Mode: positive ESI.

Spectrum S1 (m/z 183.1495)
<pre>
85.0643,0.05 (C5H9O+ (loss of C5H10N2))
119.0862,0.04
137.0945,0.04
141.9566,0.04
156.1386,1.00 (C9H18NO+ (loss of HCN))
157.1248,0.04
159.9735,0.04
161.0597,0.05
164.0724,0.22
183.1478,0.57 (precursor)
</pre>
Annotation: Likely formula C10H18N2O ([M+H]+, ion C10H19N2O+). RT 187 s.
Chance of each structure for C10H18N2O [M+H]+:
  4% 2-methyl-2-(oxolan-2-ylmethylamino)butanenitrile, CCC(C)(C#N)NCC1CCCO1
  3% 2-(oxolan-2-ylmethylamino)pentanenitrile, CCCC(C#N)NCC1CCCO1
  3% CN(CC1CCCO1)C(C)(C)C#N
  90% not listed

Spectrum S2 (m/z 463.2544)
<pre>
86.0965,0.40 (C5H12N+)
116.0709,0.42 (C5H10NO2+)
120.0803,0.18 (C8H10N+)
207.1131,0.75 (C11H15N2O2+)
208.1180,0.12
229.1548,0.20 (C11H21N2O3+)
235.1070,0.83 (C12H15N2O3+)
236.1069,0.15 (C16H14NO+)
348.1910,1.00 (C18H26N3O4+)
349.1894,0.23 (C22H25N2O2+)
</pre>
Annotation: Likely formula C23H34N4O6 ([M+H]+, ion C23H35N4O6+). RT 191 s.
Chance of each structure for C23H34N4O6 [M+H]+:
  7% CCC(C)C(NC(=O)C(Cc1ccccc1)NC(=O)C(N)CO)C(=O)N1CCCC1C(=O)O (in silico)
  7% CC(C)CC(NC(=O)C(Cc1ccccc1)NC(=O)C(N)CO)C(=O)N1CCCC1C(=O)O (in silico)
  86% not listed

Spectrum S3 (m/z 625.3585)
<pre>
301.1613,0.16
319.1645,0.14 (C17H23N2O4+)
343.1660,0.28 (C19H23N2O4+)
344.1735,0.71 (C19H24N2O4+•)
345.1768,0.25
468.2500,1.00 (C26H34N3O5+)
469.2567,0.41
593.3308,0.74 (C33H45N4O6+ (loss of CH4O))
594.3340,0.40
625.3618,0.63 (precursor)
</pre>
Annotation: Likely formula C34H48N4O7 ([M+H]+, ion C34H49N4O7+). Likely class: Tetrapyrroles and derivatives. RT 208 s.

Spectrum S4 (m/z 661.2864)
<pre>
181.0468,0.20
305.1482,0.33 (C16H21N2O4+)
323.1028,0.21 (C18H15N2O4+)
325.1182,0.26 (C18H17N2O4+)
351.2126,0.20 (C15H31N2O7+)
417.1742,0.24 (C17H27N3O9+•)
476.1797,0.38 (C26H26N3O6+)
629.2578,1.00 (C34H37N4O8+ (loss of CH4O))
630.2623,0.41
661.2842,0.62 (precursor)
</pre>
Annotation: Likely formula C35H40N4O9 ([M+H]+, ion C35H41N4O9+). RT 218 s.
Chance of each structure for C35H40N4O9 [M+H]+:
  10% COC(=O)C1C(=O)c2c([nH]c(Cc3[nH]c(C=O)c(C)c3CCO)c2C)C1c1[nH]c(CC2NC(=O)C(C3CO3)=C2C)c(C)c1CCC(=O)O (in silico)
  6% COC(=O)C1C(=O)c2c([nH]c(Cc3[nH]c(C=O)c(C)c3CCO)c2C)C1c1[nH]c(C=C2NC(=O)C(CCO)=C2C)c(C)c1CCC(=O)O (in silico)
  84% not listed

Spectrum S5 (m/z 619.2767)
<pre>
140.0705,0.26 (C7H10NO2+)
148.0759,0.21 (C9H10NO+)
287.1375,0.37 (C16H19N2O3+)
289.1552,0.20 (C16H21N2O3+)
333.1860,0.12 (C23H25O2+)
434.2075,0.17 (C25H28N3O4+)
461.1924,0.19 (C23H29N2O8+)
575.2864,1.00 (C32H39N4O6+ (loss of CO2))
576.2908,0.28
619.2803,0.24 (precursor)
</pre>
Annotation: Likely formula C33H38N4O8 ([M+H]+, ion C33H39N4O8+). Likely class: Tetrapyrroles and derivatives. RT 224 s.
Chance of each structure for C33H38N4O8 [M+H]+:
  16% C=CC1=C(C)C(Cc2[nH]c(C3c4[nH]c(CC5NC(=O)C(C)=C5CCO)c(C)c4C(=O)C3C(=O)O)c(CCC(=O)O)c2C)NC1=O (in silico)
  84% not listed

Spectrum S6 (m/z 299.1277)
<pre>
107.0487,0.83 (C7H7O+ (*Cc1cccc(O)c1))
133.0647,1.00 (C9H9O+)
134.0690,0.10
145.0644,0.25 (C10H9O+)
149.0607,0.08
253.1257,0.09
263.1070,0.28 (C18H15O2+ (loss of 2 H2O))
264.1154,0.08
281.1172,0.49 (C18H17O3+ (loss of H2O))
299.1253,0.38 (precursor)
</pre>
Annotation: C18H18O4, seen as [M+H]+. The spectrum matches Enterolactone, O=C1OCC(Cc2cccc(O)c2)C1Cc1cccc(O)c1 (MSI level 2). RT 230 s.

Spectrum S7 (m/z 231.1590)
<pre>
83.0852,0.08 (C6H11+)
97.0653,0.05 (C6H9O+)
107.0854,0.05 (C8H11+)
149.1326,0.63 (C11H17+ (loss of CH6O4))
150.1351,0.04
167.1431,0.91 (C11H19O+ (loss of CH2O2 + H2O))
168.1448,0.08
185.1537,1.00 (C11H21O2+ (loss of CH2O2))
186.1561,0.11
231.1571,0.20 (precursor)
</pre>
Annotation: Likely formula C12H22O4 ([M+H]+, ion C12H23O4+). RT 241 s.

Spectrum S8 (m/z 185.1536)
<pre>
81.0716,0.06
83.0861,0.11 (C6H11+)
97.0644,0.09 (C6H9O+ (loss of C5H12O))
111.0797,0.09 (C7H11O+ (loss of C4H10O))
115.0765,0.06
125.1321,0.07 (C9H17+ (loss of C2H4O2))
149.1319,0.57 (C11H17+ (loss of 2 H2O))
167.1429,1.00 (C11H19O+ (loss of H2O))
168.1468,0.06
185.1533,0.42 (precursor)
</pre>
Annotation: Ion formula C11H21O2+; adduct and structure open. Co-elutes with S7, which gives this ion as a fragment: possibly formed in the source. RT 241 s.

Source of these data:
Species: Homo sapiens
Acquired on: maXis
Preparation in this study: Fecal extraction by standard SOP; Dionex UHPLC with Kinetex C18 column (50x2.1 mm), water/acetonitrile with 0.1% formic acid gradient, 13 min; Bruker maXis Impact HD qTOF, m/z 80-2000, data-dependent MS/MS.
Sample metadata: material: feces
Title: Danone fermentation study
Keywords: fecal, fermentation, fermented foods
MassIVE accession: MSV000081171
